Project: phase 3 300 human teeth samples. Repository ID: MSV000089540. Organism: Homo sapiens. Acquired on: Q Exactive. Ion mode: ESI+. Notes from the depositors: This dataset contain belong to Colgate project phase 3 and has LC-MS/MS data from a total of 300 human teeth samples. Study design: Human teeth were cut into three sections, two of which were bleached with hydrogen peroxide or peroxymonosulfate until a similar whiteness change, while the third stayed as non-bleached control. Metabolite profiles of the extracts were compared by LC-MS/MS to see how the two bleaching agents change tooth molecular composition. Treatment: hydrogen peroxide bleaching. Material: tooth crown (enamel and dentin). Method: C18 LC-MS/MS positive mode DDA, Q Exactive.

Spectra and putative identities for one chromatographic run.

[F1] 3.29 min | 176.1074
55.0183 1.3; 63.0124 1.2; 73.8856 1.4; 99.0775 1.4; 105.0701 36.7 "C8H9+ (loss of C3H5NO)"; 117.0701 2.2 "C9H9+ (loss of C2H5NO)"; 122.0968 14.1 "C8H12N+ (loss of C3H2O)"; 131.0858 2.1 "C10H11+ (loss of CH3NO)"; 145.0652 2.9 "C10H9O+ (loss of CH5N)"; 159.0807 3.6 "C11H11O+ (loss of NH3)"; 176.1073 100.0 "C11H14NO+ precursor"
Ion formula C11H14NO+; adduct and structure open.

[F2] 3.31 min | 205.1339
80.0498 4.7 "C5H6N+"; 94.0653 5.2 "C6H8N+"; 108.0446 4.7 "C6H6NO+ (loss of C6H11N)"; 109.0650 31.7 "C7H9O+ (loss of C5H8N2)"; 120.0814 4.6 "C8H10N+ (loss of C4H7NO)"; 123.0809 6.9 "C8H11O+ (loss of C4H6N2)"; 127.0757 4.5; 136.0762 4.2 "C8H10NO+ (loss of C4H7N)"; 138.0915 4.8 "C8H12NO+ (loss of C4H5N)"; 149.0715 5.5 "C8H9N2O+ (loss of C4H8)"; 160.1122 41.4 "C11H14N+ (loss of CH3NO)"; 162.1278 4.4 "C11H16N+ (loss of HNCO)"; 163.1236 4.0 "C10H15N2+ (loss of C2H2O)"; 169.0866 12.4; 177.1389 10.9 "C11H17N2+ (loss of CO)"; 188.1080 7.7 "C12H14NO+ (loss of NH3)"; 188.1443 5.7; 205.1344 100.0 "C12H17N2O+ precursor"
Ion formula C12H17N2O+; adduct and structure open.

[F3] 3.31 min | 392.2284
69.0701 12.3 "C5H9+"; 70.0654 12.9; 95.0494 10.8 "C6H7O+"; 95.0855 17.9 "C7H11+"; 97.0650 56.9 "C6H9O+"; 99.0443 27.1 "C5H7O2+"; 101.0599 16.2 "C5H9O2+"; 109.0649 16.7 "C7H9O+"; 111.0804 17.4 "C7H11O+"; 113.0599 30.8 "C6H9O2+"; 115.0755 28.9 "C6H11O2+"; 121.1015 14.2 "C9H13+"; 123.0806 30.9 "C8H11O+"; 131.0708 12.2 "C6H11O3+"; 149.0236 100.0 "C8H5O3+"; 150.0272 13.9; 153.0907 12.1 "C9H13O2+"; 169.0860 16.8 "C9H13O3+"
Likely formula C18H30O8 ([M+NH4]+, ion C18H34NO8+).

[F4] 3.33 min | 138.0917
95.0856 7.1 "C7H11+ (loss of HNCO)"; 96.0809 49.0 "C6H10N+ (loss of C2H2O)"; 97.0653 3.0 "C6H9O+ (loss of C2H3N)"; 138.0917 100.0 "C8H12NO+ precursor"
Likely formula C8H11NO ([M+H]+, ion C8H12NO+).
Structure candidates for C8H11NO [M+H]+, most likely first: 2-Acetyl-1-ethylpyrrole, CCn1cccc1C(C)=O, p=0.25; none of these, p=0.75

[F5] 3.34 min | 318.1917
95.0856 15.9 "C7H11+"; 97.0650 79.1 "C6H9O+"; 98.0684 7.9; 99.0444 25.6 "C5H7O2+"; 99.0806 53.4 "C6H11O+"; 101.0599 26.3 "C5H9O2+"; 107.0855 7.4 "C8H11+"; 109.0650 11.9 "C7H9O+"; 109.1015 9.1 "C8H13+"; 111.0444 9.3 "C6H7O2+"; 111.0805 12.8 "C7H11O+"; 113.0600 100.0 "C6H9O2+"; 115.0758 17.6 "C6H11O2+"; 123.0807 35.3 "C8H11O+"; 125.0600 15.1 "C7H9O2+"; 127.0756 34.7 "C7H11O2+"; 139.0757 8.3 "C8H11O2+"; 143.0703 7.5 "C7H11O3+"
Likely formula C15H24O6 ([M+NH4]+, ion C15H28NO6+).

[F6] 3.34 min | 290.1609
95.0857 18.2 "C7H11+"; 97.0649 53.4 "C6H9O+"; 99.0441 19.5 "C5H7O2+"; 99.0806 13.1 "C6H11O+"; 101.0598 23.9 "C5H9O2+"; 109.0650 21.6 "C7H9O+"; 111.0442 15.0 "C6H7O2+"; 111.0806 13.4 "C7H11O+"; 113.0597 13.7 "C6H9O2+"; 120.0810 11.2; 121.1015 12.8 "C9H13+"; 123.0810 25.4 "C8H11O+"; 127.0760 29.0 "C7H11O2+"; 139.1119 12.8 "C9H15O+"; 167.1074 13.9 "C10H15O2+"; 169.0861 100.0 "C9H13O3+"; 227.1281 13.0 "C12H19O4+ (loss of CH5NO2)"; 290.1644 18.4
Likely formula C13H20O6 ([M+NH4]+, ion C13H24NO6+).

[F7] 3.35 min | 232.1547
57.0341 7.9 "C3H5O+"; 69.0702 6.5 "C5H9+"; 95.0857 24.1 "C7H11+"; 97.0649 100.0 "C6H9O+"; 99.0442 37.3 "C5H7O2+"; 101.0599 14.3 "C5H9O2+"; 109.1015 11.5 "C8H13+"; 114.0554 6.0; 115.0757 6.3 "C6H11O2+"; 120.0813 14.0; 121.0651 6.2 "C8H9O+"; 123.0805 22.1 "C8H11O+"; 137.0963 12.2 "C9H13O+ (loss of C2H9NO3)"; 172.0761 5.8; 179.1069 6.7 "C11H15O2+ (loss of 2 H2O + NH3)"; 186.0911 6.8; 214.0864 6.0; 214.1241 6.3
Likely formula C11H18O4 ([M+NH4]+, ion C11H22NO4+).

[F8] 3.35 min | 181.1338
81.0697 2.0 "C6H9+"; 95.0853 1.9 "C7H11+ (loss of C3H6N2O)"; 97.0761 3.0 "C5H9N2+ (loss of C5H8O)"; 107.0854 2.2 "C8H11+ (loss of C2H6N2O)"; 111.0552 2.6 "C5H7N2O+ (loss of C5H10)"; 111.9686 3.3; 121.1013 6.1 "C9H13+ (loss of CH4N2O)"; 123.0450 2.0; 123.0807 41.4 "C8H11O+ (loss of C2H6N2)"; 125.0715 2.3 "C6H9N2O+ (loss of C4H8)"; 136.1125 5.8 "C9H14N+ (loss of CH3NO)"; 138.1283 2.0 "C9H16N+ (loss of HNCO)"; 150.0915 5.7 "C9H12NO+ (loss of CH5N)"; 152.0950 7.9 "C8H12N2O+•"; 152.1059 2.1; 163.1232 2.9 "C10H15N2+ (loss of H2O)"; 164.1065 1.8 "C10H14NO+ (loss of NH3)"; 181.1339 100.0 "C10H17N2O+ precursor"
Ion formula C10H17N2O+; adduct and structure open.

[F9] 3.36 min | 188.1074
81.0702 4.5 "C6H9+"; 84.0445 5.6 "C4H6NO+"; 105.0701 100.0 "C8H9+ (loss of C4H5NO)"; 106.0733 2.9; 109.0651 5.8 "C7H9O+ (loss of C5H5N)"; 111.0807 14.6 "C7H11O+ (loss of C5H3N)"; 123.0800 3.2; 125.0965 13.9; 127.0761 3.2; 146.0714 5.5; 153.0917 6.5; 160.1122 33.9 "C11H14N+ (loss of CO)"; 188.1070 52.7 "C12H14NO+ precursor"
Ion formula C12H14NO+; adduct and structure open.

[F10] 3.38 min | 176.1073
58.0294 1.7 "C2H4NO+"; 64.0877 1.4; 91.0545 3.7 "C7H7+ (loss of C4H7NO)"; 98.0888 1.6; 117.0700 4.2 "C9H9+ (loss of C2H5NO)"; 131.0863 3.6 "C10H11+ (loss of CH3NO)"; 134.0607 2.1 "C8H8NO+ (loss of C3H6)"; 152.9014 1.4; 158.0970 2.2 "C11H12N+ (loss of H2O)"; 167.9271 1.4; 176.1072 100.0 "C11H14NO+ precursor"
Likely formula C11H13NO ([M+H]+, ion C11H14NO+).

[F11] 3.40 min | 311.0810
73.9881 1.7; 92.0495 17.4 "C6H6N+"; 108.0446 27.3 "C6H6NO+"; 129.8648 1.8; 155.0694 4.5; 156.0117 100.0 "C6H6NO2S+"; 156.0770 92.6 "C6H10N3O2+"; 157.0801 2.4; 198.8167 2.3; 218.0234 19.3 "C6H8N3O4S+ (loss of C6H7N)"; 219.0260 2.3; 230.0819 2.8; 245.1036 26.2 "C12H13N4O2+ (loss of H2O2S)"; 311.0811 60.6 "C12H15N4O4S+ precursor"
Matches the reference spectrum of Sulfadimethoxine. Formula C12H14N4O4S, ion [M+H]+, structure COc1cc(NS(=O)(=O)c2ccc(N)cc2)nc(OC)n1. The spectrum does not separate it from Sulfadoxine (COc1ncnc(NS(=O)(=O)c2ccc(N)cc2)c1OC). Belongs to Benzene and substituted derivatives.

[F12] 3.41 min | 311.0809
92.0495 19.0 "C6H6N+"; 93.0527 1.8; 108.0446 32.1 "C6H6NO+"; 109.0481 2.8; 154.0613 2.3 "C6H8N3O2+"; 155.0692 7.1; 156.0116 97.9 "C6H6NO2S+"; 156.0770 100.0 "C6H10N3O2+"; 157.0153 12.3; 157.0811 9.7; 158.0074 3.7; 173.0579 1.6; 218.0233 19.6 "C6H8N3O4S+ (loss of C6H7N)"; 219.0268 2.1; 230.0795 3.2; 245.1036 29.8 "C12H13N4O2+ (loss of H2O2S)"; 246.1073 8.6; 311.0812 58.9 "C12H15N4O4S+ precursor"
[M+H]+, C12H14N4O4S, COc1cc(NS(=O)(=O)c2ccc(N)cc2)nc(OC)n1, Sulfadimethoxine [level 2] The spectrum does not separate it from Sulfadoxine (COc1ncnc(NS(=O)(=O)c2ccc(N)cc2)c1OC). Belongs to Benzenoids / Benzene and substituted derivatives.

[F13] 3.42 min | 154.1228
55.0547 16.3 "C4H7+ (loss of C5H9NO)"; 57.0704 23.0 "C4H9+ (loss of C5H7NO)"; 58.0293 8.3 "C2H4NO+ (loss of C7H12)"; 67.0315 6.8; 71.0858 12.3 "C5H11+ (loss of C4H5NO)"; 72.0812 17.0 "C4H10N+ (loss of C5H6O)"; 83.0494 100.0 "C5H7O+ (loss of C4H9N)"; 86.0603 93.8 "C4H8NO+ (loss of C5H8)"; 95.0856 24.7 "C7H11+ (loss of C2H5NO)"; 97.0649 24.5 "C6H9O+ (loss of C3H7N)"; 99.0443 15.7; 100.0759 52.7 "C5H10NO+ (loss of C4H6)"; 100.1120 12.2 "C6H14N+ (loss of C3H2O)"; 109.1015 13.3 "C8H13+ (loss of CH3NO)"
Ion formula C9H16NO+; adduct and structure open.

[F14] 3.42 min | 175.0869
54.0159 1.4; 92.8833 1.6; 96.0440 2.1 "C5H6NO+ (loss of C5H5N)"; 131.0857 2.1; 147.0552 4.3 "C8H7N2O+ (loss of C2H4)"; 175.0863 100.0 "C10H11N2O+ precursor"
Likely formula C10H10N2O ([M+H]+, ion C10H11N2O+).
Structure candidates, most likely first: 2-ethyl-1H-cinnolin-2-ium-4-one, CC[n+]1cc(=O)c2ccccc2[nH]1 as [M]+, p=0.09; 1-(3-hydroxy-2-pyridinyl)cyclobutane-1-carbonitrile, N#CC1(c2ncccc2O)CCC1 as [M+H]+, p=0.09; 6-ethoxyisoindol-1-imine, CCOc1ccc2c(c1)C(=N)N=C2 as [M+H]+, p=0.04; none of these, p=0.78

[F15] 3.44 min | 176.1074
64.9076 1.7; 73.0744 1.8; 91.0544 1.9 "C7H7+ (loss of C4H7NO)"; 96.0445 19.5 "C5H6NO+ (loss of C6H8)"; 105.0700 5.9 "C8H9+ (loss of C3H5NO)"; 108.0443 7.2 "C6H6NO+ (loss of C5H8)"; 112.0020 2.8; 119.0861 4.2 "C9H11+ (loss of C2H3NO)"; 131.0496 24.2 "C9H7O+ (loss of C2H7N)"; 131.0860 3.9 "C10H11+ (loss of CH3NO)"; 132.0532 3.0; 134.0970 2.7 "C9H12N+ (loss of C2H2O)"; 136.1127 3.9; 149.1081 2.4; 159.0921 2.5; 170.9700 2.3; 176.1073 100.0 "C11H14NO+ precursor"
Ion formula C11H14NO+; adduct and structure open.

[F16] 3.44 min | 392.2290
55.0548 11.2 "C4H7+"; 70.0655 23.0; 73.0652 10.9 "C4H9O+"; 86.0966 13.2; 97.0650 59.3 "C6H9O+"; 99.0442 41.3 "C5H7O2+"; 101.0597 20.3 "C5H9O2+"; 109.0651 20.5 "C7H9O+"; 111.0807 25.7 "C7H11O+"; 113.0599 37.9 "C6H9O2+"; 115.0757 25.7 "C6H11O2+"; 123.0808 42.8 "C8H11O+"; 125.0604 10.9 "C7H9O2+"; 127.0748 11.9 "C7H11O2+"; 139.0759 17.5 "C8H11O2+"; 149.0237 100.0 "C8H5O3+"; 157.0857 11.4 "C8H13O3+"; 169.0863 11.0 "C9H13O3+"
Ion formula C18H34NO8+; adduct and structure open.

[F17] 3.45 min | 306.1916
57.0340 7.8 "C3H5O+"; 67.0546 12.3 "C5H7+"; 69.0702 11.8 "C5H9+"; 70.0655 11.1; 71.0495 11.3 "C4H7O+"; 79.0548 7.5 "C6H7+"; 81.0702 7.1 "C6H9+"; 86.0966 14.6; 95.0491 7.2 "C6H7O+"; 97.0651 36.5 "C6H9O+"; 99.0443 10.6 "C5H7O2+"; 101.0597 14.2 "C5H9O2+"; 111.0805 16.9 "C7H11O+"; 113.0600 100.0 "C6H9O2+"; 120.0806 11.9; 123.0808 7.7 "C8H11O+"; 137.0969 7.2 "C9H13O+"; 169.0870 8.1
Likely formula C14H24O6 ([M+NH4]+, ion C14H28NO6+).

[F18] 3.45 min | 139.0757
56.9654 2.9; 67.0548 2.0 "C5H7+ (loss of C3H4O2)"; 81.0703 2.5 "C6H9+ (loss of C2H2O2)"; 93.0699 6.0 "C7H9+ (loss of CH2O2)"; 95.0856 2.5 "C7H11+ (loss of CO2)"; 97.0649 19.6 "C6H9O+ (loss of C2H2O)"; 110.0967 2.5; 111.0807 5.0 "C7H11O+ (loss of CO)"; 111.9688 3.4; 121.0658 1.9 "C8H9O+ (loss of H2O)"; 121.1016 12.5; 139.0759 100.0 "C8H11O2+ precursor"
Ion formula C8H11O2+; adduct and structure open.
Structure candidates for C8H10O2 [M+H]+, most likely first: 2-Acetyl-3,5-dimethylfuran, CC(=O)c1oc(C)cc1C, p=0.09; 3-Acetyl-2,5-dimethylfuran, CC(=O)c1cc(C)oc1C, p=0.07; 1-(4,5-dimethylfuran-2-yl)ethanone, CC(=O)c1cc(C)c(C)o1, p=0.04; [(E)-hex-2-en-4-ynyl] acetate, CC#CC=CCOC(C)=O, p=0.03; none of these, p=0.77

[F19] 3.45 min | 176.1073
50.9080 10.4; 96.0442 39.9 "C5H6NO+ (loss of C6H8)"; 105.0701 84.9 "C8H9+ (loss of C3H5NO)"; 108.0443 35.3 "C6H6NO+ (loss of C5H8)"; 108.0811 14.9 "C7H10N+ (loss of C4H4O)"; 119.0856 69.1 "C9H11+ (loss of C2H3NO)"; 132.0526 37.5; 133.1011 28.9 "C10H13+ (loss of HNCO)"; 134.0964 18.6 "C9H12N+ (loss of C2H2O)"; 136.0759 29.7 "C8H10NO+ (loss of C3H4)"; 136.1126 100.0; 137.0958 17.7 "C9H13O+ (loss of C2HN)"
Ion formula C11H14NO+; adduct and structure open.

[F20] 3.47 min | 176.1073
80.0497 1.3 "C5H6N+ (loss of C6H8O)"; 91.0542 2.7 "C7H7+ (loss of C4H7NO)"; 103.0545 1.6 "C8H7+ (loss of C3H7NO)"; 117.0700 3.6 "C9H9+ (loss of C2H5NO)"; 119.0859 2.3 "C9H11+ (loss of C2H3NO)"; 120.0803 1.6 "C8H10N+ (loss of C3H4O)"; 131.0495 16.6 "C9H7O+ (loss of C2H7N)"; 131.0859 3.3 "C10H11+ (loss of CH3NO)"; 134.0969 2.0 "C9H12N+ (loss of C2H2O)"; 145.0655 4.4 "C10H9O+ (loss of CH5N)"; 148.0757 3.7 "C9H10NO+ (loss of C2H4)"; 148.1128 2.4 "C10H14N+ (loss of CO)"; 159.0807 1.7 "C11H11O+ (loss of NH3)"; 161.0836 2.5 "C10H11NO+•"; 176.1073 100.0 "C11H14NO+ precursor"
Ion formula C11H14NO+; adduct and structure open.

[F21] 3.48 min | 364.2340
55.0547 19.3 "C4H7+"; 57.0340 18.7 "C3H5O+"; 59.0498 16.3 "C3H7O+"; 69.0703 15.8 "C5H9+"; 70.0655 16.5; 85.0286 11.4 "C4H5O2+"; 95.0859 19.8 "C7H11+"; 97.0650 100.0 "C6H9O+"; 99.0442 44.4 "C5H7O2+"; 101.0598 36.1 "C5H9O2+"; 109.0648 11.3 "C7H9O+"; 111.0446 12.5 "C6H7O2+"; 111.0808 29.3 "C7H11O+"; 113.0599 74.6 "C6H9O2+"; 115.0756 51.5 "C6H11O2+"; 121.1020 13.0 "C9H13+"; 123.0807 41.5 "C8H11O+"; 169.0866 13.6 "C9H13O3+"
Likely formula C17H30O7 ([M+NH4]+, ion C17H34NO7+).

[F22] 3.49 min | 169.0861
79.0545 5.7 "C6H7+ (loss of C3H6O3)"; 81.0701 37.1 "C6H9+ (loss of C3H4O3)"; 93.0699 4.0; 95.0856 4.7 "C7H11+ (loss of C2H2O3)"; 98.0602 10.0; 99.0799 4.4 "C6H11O+ (loss of C3H2O2)"; 107.0860 3.9; 109.0651 100.0 "C7H9O+ (loss of C2H4O2)"; 109.1015 12.3; 110.0691 3.9; 111.0443 34.0 "C6H7O2+ (loss of C3H6O)"; 112.0763 7.2; 123.0808 46.3 "C8H11O+ (loss of CH2O2)"; 123.1172 8.0; 127.0755 17.0 "C7H11O2+ (loss of C2H2O)"; 146.0300 6.1; 151.0756 8.1 "C9H11O2+ (loss of H2O)"; 169.0875 21.2 "C9H13O3+ precursor"
Ion formula C9H13O3+; adduct and structure open.

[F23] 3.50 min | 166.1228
69.0702 10.4 "C5H9+ (loss of C5H7NO)"; 70.0654 8.9 "C4H8N+ (loss of C6H8O)"; 72.0811 22.4 "C4H10N+ (loss of C6H6O)"; 79.0546 9.9 "C6H7+ (loss of C4H9NO)"; 81.0703 34.1 "C6H9+ (loss of C4H7NO)"; 84.9599 38.6; 95.0856 14.2 "C7H11+ (loss of C3H5NO)"; 98.0602 40.3 "C5H8NO+ (loss of C5H8)"; 109.0650 100.0 "C7H9O+ (loss of C3H7N)"; 109.1019 10.3 "C8H13+ (loss of C2H3NO)"; 111.0444 33.0; 112.0756 14.2 "C6H10NO+ (loss of C4H6)"; 123.0806 42.6 "C8H11O+ (loss of C2H5N)"; 123.1170 8.0 "C9H15+ (loss of HNCO)"; 126.0913 8.6 "C7H12NO+ (loss of C3H4)"; 127.0757 15.0; 145.0096 11.3; 151.0759 11.1
Ion formula C10H16NO+; adduct and structure open.

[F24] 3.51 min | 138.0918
54.0279 1.4; 67.0548 3.0 "C5H7+ (loss of C3H5NO)"; 82.0654 17.2 "C5H8N+ (loss of C3H4O)"; 94.0643 1.4 "C6H8N+ (loss of C2H4O)"; 95.0857 3.2 "C7H11+ (loss of HNCO)"; 97.0644 3.3 "C6H9O+ (loss of C2H3N)"; 109.1013 1.9; 110.0967 10.4 "C7H12N+ (loss of CO)"; 121.1022 2.1; 138.0918 100.0 "C8H12NO+ precursor"
Ion formula C8H12NO+; adduct and structure open.

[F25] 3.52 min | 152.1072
53.0391 3.3 "C4H5+ (loss of C5H9NO)"; 58.0656 4.7 "C3H8N+ (loss of C6H6O)"; 59.0735 6.0; 72.0810 2.9 "C4H10N+ (loss of C5H4O)"; 81.0337 19.0 "C5H5O+ (loss of C4H9N)"; 82.0141 3.7; 93.0700 3.8 "C7H9+ (loss of C2H5NO)"; 100.0245 2.4; 109.0650 2.7 "C7H9O+ (loss of C2H5N)"; 110.0089 4.7; 110.0603 2.5 "C6H8NO+ (loss of C3H6)"; 111.0097 2.2; 124.0759 3.9 "C7H10NO+ (loss of C2H4)"; 124.1124 4.9 "C8H14N+ (loss of CO)"; 128.0195 8.9; 129.0206 5.3; 130.0168 2.0; 152.1073 100.0 "C9H14NO+ precursor"
Ion formula C9H14NO+; adduct and structure open.

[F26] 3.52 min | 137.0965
60.0575 5.3; 67.0546 17.4 "C5H7+ (loss of C4H6O)"; 77.9552 5.9; 81.0700 9.3 "C6H9+ (loss of C3H4O)"; 82.0653 18.1; 89.0097 6.9; 94.0650 6.4; 95.0855 28.4 "C7H11+ (loss of C2H2O)"; 109.1012 17.0 "C8H13+ (loss of CO)"; 110.0966 18.3; 137.0967 100.0 "C9H13O+ precursor"
Ion formula C9H13O+; adduct and structure open.

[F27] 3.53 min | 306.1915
55.0548 9.4 "C4H7+"; 57.0341 8.4 "C3H5O+"; 59.0497 12.6 "C3H7O+"; 67.0546 12.9 "C5H7+"; 69.0703 16.6 "C5H9+"; 71.0495 8.0 "C4H7O+"; 79.0545 12.5 "C6H7+"; 81.0702 8.2 "C6H9+"; 95.0491 9.5 "C6H7O+"; 97.0650 37.8 "C6H9O+"; 98.0353 4.6; 99.0443 9.0 "C5H7O2+"; 101.0597 13.6 "C5H9O2+"; 109.0648 4.2 "C7H9O+"; 111.0806 14.8 "C7H11O+"; 113.0599 100.0 "C6H9O2+"; 115.0757 5.5 "C6H11O2+"; 123.0807 8.6 "C8H11O+"
Likely formula C14H24O6 ([M+NH4]+, ion C14H28NO6+).

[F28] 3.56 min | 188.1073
51.0612 1.7; 56.0500 2.4 "C3H6N+"; 80.0750 2.0; 91.0543 8.0 "C7H7+ (loss of C5H7NO)"; 105.0700 7.0 "C8H9+ (loss of C4H5NO)"; 109.0651 3.2 "C7H9O+ (loss of C5H5N)"; 110.0606 12.2 "C6H8NO+ (loss of C6H6)"; 111.0802 4.5 "C7H11O+ (loss of C5H3N)"; 125.0960 7.0; 143.0857 4.8 "C11H11+ (loss of CH3NO)"; 145.1005 3.2; 153.0921 2.2; 160.1119 7.1 "C11H14N+ (loss of CO)"; 188.1071 100.0 "C12H14NO+ precursor"
Ion formula C12H14NO+; adduct and structure open.

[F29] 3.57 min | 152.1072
55.0547 12.0 "C4H7+ (loss of C5H7NO)"; 58.0656 17.5 "C3H8N+ (loss of C6H6O)"; 59.0734 22.4; 67.0546 20.0 "C5H7+ (loss of C4H7NO)"; 69.0703 25.6 "C5H9+ (loss of C4H5NO)"; 72.0811 24.3 "C4H10N+ (loss of C5H4O)"; 93.0700 32.5 "C7H9+ (loss of C2H5NO)"; 95.0494 19.2 "C6H7O+ (loss of C3H7N)"; 95.0857 100.0 "C7H11+ (loss of C2H3NO)"; 97.0480 13.7; 97.0651 24.1 "C6H9O+ (loss of C3H5N)"; 98.0604 60.0 "C5H8NO+ (loss of C4H6)"; 109.1013 65.1 "C8H13+ (loss of HNCO)"; 111.0808 67.2 "C7H11O+ (loss of C2H3N)"; 112.0761 25.0 "C6H10NO+ (loss of C3H4)"; 125.0974 13.0 "C8H13O+ (loss of HCN)"; 135.1174 26.3; 137.0965 25.8
Ion formula C9H14NO+; adduct and structure open.
